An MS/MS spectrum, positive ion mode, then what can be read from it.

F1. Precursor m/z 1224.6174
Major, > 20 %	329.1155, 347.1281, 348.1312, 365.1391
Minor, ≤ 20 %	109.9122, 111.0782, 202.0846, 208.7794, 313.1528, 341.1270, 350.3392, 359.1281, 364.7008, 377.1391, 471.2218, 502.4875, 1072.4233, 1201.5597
Not annotated. Retention time: 4.5 min.

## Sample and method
Source: Homo sapiens
MS platform: Q Exactive
Preparation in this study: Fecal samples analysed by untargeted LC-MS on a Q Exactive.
Clinical group: inflammatory bowel disease
Material: feces
Dataset: IBD Stool Samples Metabolomics
